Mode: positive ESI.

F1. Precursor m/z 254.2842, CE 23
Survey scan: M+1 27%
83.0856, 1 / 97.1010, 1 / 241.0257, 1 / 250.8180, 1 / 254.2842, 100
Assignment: Ion formula C17H36N+; adduct and structure open. (p = 0.99). RT 6.0 min.
Candidates, with the chance of each: Solenopsin, CCCCCCCCCCCC1CCCC(C)N1 as [M+H]+ (0.29) | heptadec-5-en-1-amine, CCCCCCCCCCCC=CCCCCN as [M+H]+ (0.06) | 1-desoxymethylsphinganine (m17:0), CCCCCCCCCCCCCCCC(O)CN as [M+H-H2O]+ (0.04) | not listed (0.61)
Peak assignments: 254.2842 C17H36N+ precursor | 97.1010 C7H13+ | 83.0856 C6H11+

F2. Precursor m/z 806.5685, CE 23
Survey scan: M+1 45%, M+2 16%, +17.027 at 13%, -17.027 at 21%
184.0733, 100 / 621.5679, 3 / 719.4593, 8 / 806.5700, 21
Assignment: Level 3: PC 38:6 | C46H80NO8P | [M+H]+. RT 7.1 min.
Peak assignments: 806.5700 C46H81NO8P+ precursor | 184.0733 C5H15NO4P+

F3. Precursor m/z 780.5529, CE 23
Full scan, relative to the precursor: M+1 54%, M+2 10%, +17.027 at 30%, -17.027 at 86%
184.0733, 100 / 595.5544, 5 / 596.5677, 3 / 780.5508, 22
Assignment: PC 36:5, C44H78NO8P, [M+H]+; phosphatidylcholine by its class-specific fragments. RT 6.9 min.
Peak assignments: 780.5508 C44H79NO8P+ precursor | 184.0733 C5H15NO4P+

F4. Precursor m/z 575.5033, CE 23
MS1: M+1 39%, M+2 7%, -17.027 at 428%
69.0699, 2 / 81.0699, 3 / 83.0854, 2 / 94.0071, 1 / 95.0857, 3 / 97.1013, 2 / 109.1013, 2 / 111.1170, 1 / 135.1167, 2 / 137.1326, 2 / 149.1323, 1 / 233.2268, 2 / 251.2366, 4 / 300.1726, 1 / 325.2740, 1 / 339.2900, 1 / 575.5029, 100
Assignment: Best ion formula, uncertain: C37H67O4+. (p = 0.88). RT 6.3 min.
Peak assignments: 575.5029 C37H67O4+ precursor | 339.2900 C21H39O3+ | 325.2740 C20H37O3+ | 251.2366 C17H31O+ | 233.2268 C17H29+ | 149.1323 C11H17+ | 137.1326 C10H17+ | 135.1167 C10H15+ | 111.1170 C8H15+ | 109.1013 C8H13+ | 97.1013 C7H13+ | 95.0857 C7H11+ | 83.0854 C6H11+ | 81.0699 C6H9+ | 69.0699 C5H9+

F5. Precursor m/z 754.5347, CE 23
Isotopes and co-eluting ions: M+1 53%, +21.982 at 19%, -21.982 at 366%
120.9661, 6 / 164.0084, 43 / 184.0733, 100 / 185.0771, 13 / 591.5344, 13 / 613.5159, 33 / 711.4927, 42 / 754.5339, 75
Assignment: Ion formula C40H78NNaO8P+; adduct and structure open. (p = 0.95). RT 7.7 min.
Peak assignments: 754.5339 C40H78NNaO8P+ precursor | 711.4927 C38H73NaO8P+ loss of C2H5N | 613.5159 C38H70NaO4+ | 591.5344 C38H71O4+ | 164.0084 C2H8NNaO4P+

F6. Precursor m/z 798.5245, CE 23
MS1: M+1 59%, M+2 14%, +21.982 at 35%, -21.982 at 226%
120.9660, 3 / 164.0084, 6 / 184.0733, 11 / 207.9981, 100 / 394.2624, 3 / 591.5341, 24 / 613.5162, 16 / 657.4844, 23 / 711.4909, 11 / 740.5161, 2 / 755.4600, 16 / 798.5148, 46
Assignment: Likely formula C41H78NO10P ([M+Na]+, ion C41H78NNaO10P+). Class: Glycerophospholipids. (p = 0.95). RT 7.0 min.
Peak assignments: 613.5162 C38H70NaO4+ | 207.9981 C3H8NNaO6P+ | 164.0084 C2H8NNaO4P+

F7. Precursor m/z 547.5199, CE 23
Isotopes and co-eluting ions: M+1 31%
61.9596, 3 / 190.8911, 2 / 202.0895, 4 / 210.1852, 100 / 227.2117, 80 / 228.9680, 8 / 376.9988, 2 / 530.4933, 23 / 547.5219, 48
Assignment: Level 4: C35H67N2O2+. RT 6.2 min.
Peak assignments: 547.5219 C35H67N2O2+ precursor | 530.4933 C35H64NO2+ loss of NH3 | 227.2117 C13H27N2O+ | 210.1852 C13H24NO+

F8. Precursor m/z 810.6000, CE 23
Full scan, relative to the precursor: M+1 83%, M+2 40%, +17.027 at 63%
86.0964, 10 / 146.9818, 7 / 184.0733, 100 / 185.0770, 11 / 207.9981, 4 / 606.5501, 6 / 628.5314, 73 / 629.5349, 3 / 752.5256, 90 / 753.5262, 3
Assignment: Likely formula C46H84NO8P ([M+H]+, ion C46H85NO8P+). Class: Glycerophospholipids. (p = 1.00). RT 7.5 min.
Peak assignments: 628.5314 C40H70NO4+ | 184.0733 C5H15NO4P+ | 86.0964 C5H12N+

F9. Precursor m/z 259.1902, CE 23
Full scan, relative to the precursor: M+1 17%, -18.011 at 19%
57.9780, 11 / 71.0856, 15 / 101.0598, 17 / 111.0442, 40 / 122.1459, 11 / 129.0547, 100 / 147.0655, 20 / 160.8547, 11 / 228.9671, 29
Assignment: Likely formula C14H26O4 ([M+H]+, ion C14H27O4+). (p = 0.95). RT 5.9 min.
Candidates for C14H26O4 [M+H]+, with the chance of each: Diisobutyl adipate, CC(C)COC(=O)CCCCC(=O)OCC(C)C (0.29) | dibutyladipate, CCCCOC(=O)CCCCC(=O)OCCCC (0.07) | Mono(2-ethylhexyl) adipate, CCCCC(CC)COC(=O)CCCCC(=O)O (0.05) | not listed (0.59)
Peak assignments: 147.0655 C6H11O4+ | 129.0547 C6H9O3+ | 111.0442 C6H7O2+ | 101.0598 C5H9O2+ | 71.0856 C5H11+

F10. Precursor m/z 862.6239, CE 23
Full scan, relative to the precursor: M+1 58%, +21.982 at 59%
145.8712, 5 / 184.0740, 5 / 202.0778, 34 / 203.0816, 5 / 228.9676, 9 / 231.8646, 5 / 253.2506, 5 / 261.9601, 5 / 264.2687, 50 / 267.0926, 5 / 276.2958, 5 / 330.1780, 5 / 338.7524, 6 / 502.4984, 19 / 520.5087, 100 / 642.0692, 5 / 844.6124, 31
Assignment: Likely formula C46H87NO13 ([M+H]+, ion C46H88NO13+). (p = 0.94). RT 6.5 min.
Peak assignments: 844.6124 C46H86NO12+ loss of H2O | 520.5087 C34H66NO2+ | 502.4984 C34H64NO+ | 264.2687 C18H34N+ | 202.0778 C16H10+•

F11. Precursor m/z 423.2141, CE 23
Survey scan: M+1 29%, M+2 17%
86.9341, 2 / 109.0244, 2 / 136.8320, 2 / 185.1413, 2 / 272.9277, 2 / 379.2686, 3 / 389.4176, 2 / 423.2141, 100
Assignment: Unknown. RT 5.1 min.

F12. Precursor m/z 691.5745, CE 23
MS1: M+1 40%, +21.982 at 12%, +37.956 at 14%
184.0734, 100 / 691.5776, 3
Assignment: Likely formula C38H79N2O6P ([M+H]+, ion C38H80N2O6P+). Class: Sphingolipids. (p = 0.94). RT 6.8 min.
Peak assignments: 691.5776 C38H80N2O6P+ precursor | 184.0734 C5H15NO4P+

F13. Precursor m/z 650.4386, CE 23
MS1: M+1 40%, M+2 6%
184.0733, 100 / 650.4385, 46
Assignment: Ion formula C33H65NO9P+; adduct and structure open. Class: Glycerophospholipids. (p = 1.00). RT 5.0 min.
Peak assignments: 650.4385 C33H65NO9P+ precursor | 184.0733 C5H15NO4P+

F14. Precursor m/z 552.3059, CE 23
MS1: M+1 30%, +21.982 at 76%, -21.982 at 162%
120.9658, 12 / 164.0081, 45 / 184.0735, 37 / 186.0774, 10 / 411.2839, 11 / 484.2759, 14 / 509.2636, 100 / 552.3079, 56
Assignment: Ion formula C27H48NNaO7P+; adduct and structure open. Class: Glycerophospholipids. (p = 0.97). RT 4.8 min.
Peak assignments: 552.3079 C27H48NNaO7P+ precursor | 509.2636 C25H43NaO7P+ loss of C2H5N | 164.0081 C2H8NNaO4P+

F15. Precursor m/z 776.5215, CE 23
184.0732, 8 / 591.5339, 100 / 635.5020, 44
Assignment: Ion formula C44H75NO8P+; adduct and structure open. Class: Glycerophospholipids. (p = 0.97). RT 7.0 min.
Peak assignments: 591.5339 C38H71O4+ | 184.0732 C5H15NO4P+

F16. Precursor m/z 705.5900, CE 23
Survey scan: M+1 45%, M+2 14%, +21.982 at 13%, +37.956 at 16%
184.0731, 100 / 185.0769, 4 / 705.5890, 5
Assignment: Lipid SM 34:0;O2 (C39H81N2O6P, [M+H]+); chains and positions are not fixed. (p = 0.96). RT 6.9 min.
Peak assignments: 705.5890 C39H82N2O6P+ precursor | 184.0731 C5H15NO4P+

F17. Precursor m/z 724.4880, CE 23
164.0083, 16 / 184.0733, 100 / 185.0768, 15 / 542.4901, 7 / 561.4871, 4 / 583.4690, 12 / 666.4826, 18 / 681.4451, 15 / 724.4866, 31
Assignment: Ion formula C38H72NNaO8P+; adduct and structure open. Class: Glycerophospholipids. (p = 0.96). RT 6.9 min.
Peak assignments: 724.4866 C38H72NNaO8P+ precursor | 681.4451 C36H67NaO8P+ loss of C2H5N | 666.4826 C36H70NNaO6P+ loss of C2H2O2 | 583.4690 C36H64NaO4+ | 542.4901 C34H65NNaO2+ | 164.0083 C2H8NNaO4P+

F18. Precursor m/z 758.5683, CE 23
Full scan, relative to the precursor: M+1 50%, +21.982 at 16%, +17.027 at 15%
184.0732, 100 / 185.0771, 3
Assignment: Lipid PC 34:2 (C42H80NO8P, [M+H]+); chains and positions are not fixed. (p = 0.95). RT 7.5 min.
Peak assignments: 184.0732 C5H15NO4P+

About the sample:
Organism or sample type: Homo sapiens
Acquired on: Thermo Orbitrap Exploris 240
Time: 72 hours post infection
Treatment: mock infection
Strain: HFF-hTERT fibroblasts
Material: cultured fibroblast cells
This injection: infection status: Uninfected
Dataset: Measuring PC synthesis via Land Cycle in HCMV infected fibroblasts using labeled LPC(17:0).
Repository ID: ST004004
